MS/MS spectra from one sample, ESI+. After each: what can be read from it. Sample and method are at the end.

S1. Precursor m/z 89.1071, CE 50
55.0819,19;
69.9279,25;
72.0807,100 = C4H10N+ (NH3 lost);
81.9761,23
What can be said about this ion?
Ion C4H13N2+, likely [M+H]+ of C4H12N2; structure open. Likely class: Organonitrogen compounds. tR 904 s.
Candidates for C4H12N2 [M+H]+, with the chance of each: 0.37 Putrescine, NCCCCN; 0.03 1,1-Dimethylethylenediamine, CN(C)CCN; 0.60 other

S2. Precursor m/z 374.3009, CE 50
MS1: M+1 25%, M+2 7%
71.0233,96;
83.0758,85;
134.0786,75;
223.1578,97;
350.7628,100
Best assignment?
Not annotated. tR 829 s.

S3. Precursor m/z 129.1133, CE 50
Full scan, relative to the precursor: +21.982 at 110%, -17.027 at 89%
70.0652,100 = C4H8N+ (CH5N3 lost);
112.0999,37;
121.0184,22
Which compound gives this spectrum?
Ion formula C5H13N4+; adduct and structure open. tR 787 s.

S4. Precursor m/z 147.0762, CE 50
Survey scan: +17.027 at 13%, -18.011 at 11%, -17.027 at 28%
44.0497,24 = C2H6N+;
58.0799,20;
63.8971,20;
72.0807,35 = C4H10N+ (CHNO3 lost);
84.0441,100 = C4H6NO+ (CH5NO2 lost);
120.0319,23;
122.1365,20;
123.9646,24;
130.0500,35 = C5H8NO3+ (NH3 lost)
What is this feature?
Ion C5H11N2O3+, likely [M+H]+ of C5H10N2O3; structure open. tR 738 s.
Candidates for C5H10N2O3 [M+H]+, with the chance of each: 0.34 Glutamine, NC(=O)CCC(N)C(=O)O; 0.66 other

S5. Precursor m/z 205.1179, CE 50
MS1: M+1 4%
46.9778,10;
84.0805,100 = C5H10N+;
91.0255,10;
92.0090,10;
98.9358,10;
130.0864,19 = C6H12NO2+ (C2H5NO2 lost)
Annotation?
Ion formula C8H17N2O4+; adduct and structure open. Likely class: Carboxylic acids and derivatives. tR 811 s.
Candidates for C8H16N2O4 [M+H]+, with the chance of each: 0.15 CML - carboxymethyl lysine, NC(CCCCNCC(=O)O)C(=O)O; 0.85 other

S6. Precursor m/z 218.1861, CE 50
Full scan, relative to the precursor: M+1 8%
81.0802,25;
84.0809,100 = C5H10N+;
112.1123,56 = C7H14N+;
129.1385,25 = C7H17N2+ (C3H7NO2 lost);
144.1018,47 = C7H14NO2+ (C3H10N2 lost);
145.0381,24
What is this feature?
Ion C10H24N3O2+, likely [M+H]+ of C10H23N3O2; structure open. tR 826 s.
Candidates for C10H23N3O2 [M+H]+, with the chance of each: 0.35 Spermic acid 1, NCCCNCCCCNCCC(=O)O; 0.04 3-hydroxypropionyl spermidine, NCCCNCCCCNC(=O)CCO; 0.03 N-[4-(3-aminopropylamino)butyl]-2-methoxyacetamide, COCC(=O)NCCCCNCCCN; 0.58 other

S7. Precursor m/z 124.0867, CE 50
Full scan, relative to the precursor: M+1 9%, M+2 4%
42.0338,28 = C2H4N+ (C4H6N2 lost);
81.0718,8;
83.0602,14 = C4H7N2+ (C2H3N lost);
117.0125,8;
124.0868,100 = precursor
Annotation?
Ion formula C6H10N3+; adduct and structure open. Likely class: Organonitrogen compounds. tR 1175 s.

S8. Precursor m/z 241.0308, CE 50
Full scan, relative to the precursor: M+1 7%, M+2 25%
74.0059,42 = C2H4NS+;
74.0237,84 = C2H4NO2+;
120.0113,100 = C3H6NO2S+;
122.0274,26 = C3H8NO2S+;
138.1223,26;
138.9547,23;
151.9835,41 = C3H6NO2S2+ (C3H7NO2 lost)
Best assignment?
C6H12N2O4S2, seen as [M+H]+. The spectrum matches Cystine, NC(CSSCC(N)C(=O)O)C(=O)O (MSI level 2). Belongs to Organic acids and derivatives > Carboxylic acids and derivatives. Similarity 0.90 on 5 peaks. tR 809 s.

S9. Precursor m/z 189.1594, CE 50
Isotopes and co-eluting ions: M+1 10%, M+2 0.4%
60.0807,32 = C3H10N+;
67.0542,2;
84.0807,100 = C5H10N+;
130.0862,45 = C6H12NO2+ (C3H9N lost);
144.1382,3;
189.1596,24 = precursor
Identity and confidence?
Ion formula C9H21N2O2+; adduct and structure open. Likely class: Carboxylic acids and derivatives. tR 732 s.

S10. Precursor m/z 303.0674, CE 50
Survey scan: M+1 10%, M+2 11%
70.0651,31 = C4H8N+;
123.1058,20;
152.0377,42 = C4H10NO3S+;
195.0797,25 = C6H15N2O3S+;
275.9097,18;
303.0680,100 = precursor
Annotation?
Ion formula C8H19N2O6S2+; adduct and structure open. Likely class: Diazinanes. tR 709 s.

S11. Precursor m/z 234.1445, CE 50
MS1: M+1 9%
65.9075,19;
84.0810,100 = C5H10N+;
93.8798,22;
129.1020,34 = C6H13N2O+;
130.0867,23 = C6H12NO2+;
167.0290,21;
178.0977,25
Identity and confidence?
Ion C9H20N3O4+, likely [M+H]+ of C9H19N3O4; structure open. Likely class: Carboxylic acids and derivatives. tR 866 s.
Candidates for C9H19N3O4 [M+H]+, with the chance of each: 0.32 Seryl-lysine, NCCCCC(NC(=O)C(N)CO)C(=O)O; 0.05 Lysyl-serine, NCCCCC(N)C(=O)NC(CO)C(=O)O; 0.63 other

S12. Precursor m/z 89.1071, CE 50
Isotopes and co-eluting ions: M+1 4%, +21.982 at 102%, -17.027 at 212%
72.0808,100 = C4H10N+ (NH3 lost)
What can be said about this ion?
Ion C4H13N2+, likely [M+H]+ of C4H12N2; structure open. Likely class: Organonitrogen compounds. tR 870 s.
Candidates for C4H12N2 [M+H]+, with the chance of each: 0.34 Putrescine, NCCCCN; 0.04 N-Ethylethylenediamine, CCNCCN; 0.03 1,1-Dimethylethylenediamine, CN(C)CCN; 0.59 other

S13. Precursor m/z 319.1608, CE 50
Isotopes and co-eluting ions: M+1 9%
78.9602,23;
84.0810,100 = C5H10N+;
85.9398,22;
88.0397,25 = C3H6NO2+;
129.1030,52 = C6H13N2O+;
204.1349,40 = C8H18N3O3+
Which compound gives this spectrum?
Ion C12H23N4O6+, likely [M+H]+ of C12H22N4O6; structure open. tR 849 s.
Candidates for C12H22N4O6 [M+H]+, with the chance of each: 0.13 Asp-Lys-Gly, NCCCCC(NC(=O)C(N)CC(=O)O)C(=O)NCC(=O)O; 0.06 aspartylglycyllysine, NCCCCC(NC(=O)CNC(=O)C(N)CC(=O)O)C(=O)O; 0.81 other

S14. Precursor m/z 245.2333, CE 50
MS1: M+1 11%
83.9464,23;
84.0808,55 = C5H10N+;
97.1308,29;
100.0760,100 = C5H10NO+ from *CCCNC(C)=O;
112.1124,96 = C7H14N+;
129.1387,60 = C7H17N2+ from *CCCCNCCCN;
171.1490,45 = C9H19N2O+ from *CCCCNCCCNC(C)=O
Which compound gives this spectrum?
Level 2: N1-acetylspermine | C12H28N4O | [M+H]+ | CC(=O)NCCCNCCCCNCCCN. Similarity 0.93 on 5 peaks. tR 876 s.

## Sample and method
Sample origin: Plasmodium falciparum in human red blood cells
MS platform: Thermo Orbitrap Exploris 240
Sample: dose: 41 µM; time: 12 h; strain: PfD7-GFP; health: infected; material: red blood cells; chromatography: HILIC; Atlantis Premier BEH Z-HILIC (100 x 2.1mm, 1.7um)
Dataset: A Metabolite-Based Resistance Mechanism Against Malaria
